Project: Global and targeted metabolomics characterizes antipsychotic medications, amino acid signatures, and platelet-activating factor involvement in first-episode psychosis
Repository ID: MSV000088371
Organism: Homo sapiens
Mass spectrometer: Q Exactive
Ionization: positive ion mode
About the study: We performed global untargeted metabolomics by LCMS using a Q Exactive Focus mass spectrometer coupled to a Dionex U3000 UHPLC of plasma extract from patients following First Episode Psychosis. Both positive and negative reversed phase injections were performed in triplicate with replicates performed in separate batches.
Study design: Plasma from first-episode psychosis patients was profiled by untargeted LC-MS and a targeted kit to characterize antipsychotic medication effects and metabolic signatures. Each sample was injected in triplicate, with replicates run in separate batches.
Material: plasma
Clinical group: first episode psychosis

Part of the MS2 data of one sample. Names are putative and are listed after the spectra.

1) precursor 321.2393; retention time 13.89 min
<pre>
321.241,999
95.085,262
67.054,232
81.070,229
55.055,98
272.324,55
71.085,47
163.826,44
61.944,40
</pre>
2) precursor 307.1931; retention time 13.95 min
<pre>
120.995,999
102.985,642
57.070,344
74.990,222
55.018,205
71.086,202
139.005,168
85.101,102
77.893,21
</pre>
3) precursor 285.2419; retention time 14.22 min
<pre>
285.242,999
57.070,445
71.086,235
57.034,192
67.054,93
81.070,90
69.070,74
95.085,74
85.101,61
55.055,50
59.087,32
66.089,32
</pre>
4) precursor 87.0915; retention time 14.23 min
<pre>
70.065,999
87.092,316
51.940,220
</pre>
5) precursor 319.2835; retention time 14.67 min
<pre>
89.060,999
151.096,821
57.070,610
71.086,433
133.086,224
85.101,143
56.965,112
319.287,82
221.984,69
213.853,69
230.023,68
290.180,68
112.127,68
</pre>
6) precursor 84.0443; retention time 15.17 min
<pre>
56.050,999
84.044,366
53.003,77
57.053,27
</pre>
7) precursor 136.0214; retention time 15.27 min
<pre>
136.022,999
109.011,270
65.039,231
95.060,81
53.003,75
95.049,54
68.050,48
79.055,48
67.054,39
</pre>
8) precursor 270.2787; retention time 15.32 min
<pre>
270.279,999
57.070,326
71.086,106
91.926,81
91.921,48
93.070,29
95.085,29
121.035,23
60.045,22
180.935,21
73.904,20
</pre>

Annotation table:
1 (321.2393): The ion is C18H34NaO3+. This ion alone may not settle the call.
Assigned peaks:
m/z 321.241 C18H34NaO3+ (precursor)
m/z 95.085 C7H11+
m/z 81.070 C6H9+
m/z 71.085 C5H11+
m/z 67.054 C5H7+
m/z 55.055 C4H7+
2 (307.1931): Likely formula C15H30O4S ([M+H]+, ion C15H31O4S+).
Candidates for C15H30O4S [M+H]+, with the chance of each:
16% 3-dodecylsulfonylpropanoic acid, CCCCCCCCCCCCS(=O)(=O)CCC(=O)O
84% other
Assigned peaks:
m/z 139.005 C3H7O4S+ (loss of C12H24)
m/z 120.995 C3H5O3S+ (loss of C12H26O)
m/z 102.985 C3H3O2S+
m/z 85.101 C6H13+
m/z 74.990 C2H3OS+
m/z 71.086 C5H11+
m/z 57.070 C4H9+
m/z 55.018 C3H3O+
3 (285.2419): The ion is C17H33O3+. Likely class: Glycerolipids.
Assigned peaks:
m/z 285.242 C17H33O3+ (precursor)
m/z 95.085 C7H11+ (loss of C10H22O3)
m/z 85.101 C6H13+
m/z 81.070 C6H9+
m/z 71.086 C5H11+
m/z 69.070 C5H9+
m/z 67.054 C5H7+
m/z 57.070 C4H9+
m/z 57.034 C3H5O+
m/z 55.055 C4H7+
4 (87.0915): The ion is C4H11N2+.
Assigned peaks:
m/z 87.092 C4H11N2+ (precursor)
m/z 70.065 C4H8N+ (loss of NH3)
5 (319.2835): Neutral formula C18H38O4 ([M+H]+); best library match Triethylene Glycol Monododecyl Ether, SMILES CCCCCCCCCCCCOCCOCCOCCO. Branching and double-bond position are not determined by this spectrum.
Assigned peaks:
m/z 319.287 C18H39O4+ (precursor)
m/z 151.096 C6H15O4+ (loss of C12H24)
m/z 85.101 C6H13+
m/z 71.086 C5H11+
m/z 57.070 C4H9+
6 (84.0443): The ion is C4H6NO+.
Assigned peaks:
m/z 84.044 C4H6NO+ (precursor)
m/z 56.050 C3H6N+ (loss of CO)
m/z 53.003 C3HO+ (loss of CH5N)
7 (136.0214): The ion is C7H6NS+.
Assigned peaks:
m/z 136.022 C7H6NS+ (precursor)
m/z 109.011 C6H5S+ (loss of HCN)
m/z 65.039 C5H5+ (loss of C2HNS)
8 (270.2787): The ion is C17H36NO+.
Assigned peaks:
m/z 270.279 C17H36NO+ (precursor)
m/z 95.085 C7H11+ (loss of C10H25NO)
m/z 93.070 C7H9+ (loss of C10H27NO)
m/z 71.086 C5H11+ (loss of C12H25NO)
m/z 60.045 C2H6NO+
m/z 57.070 C4H9+
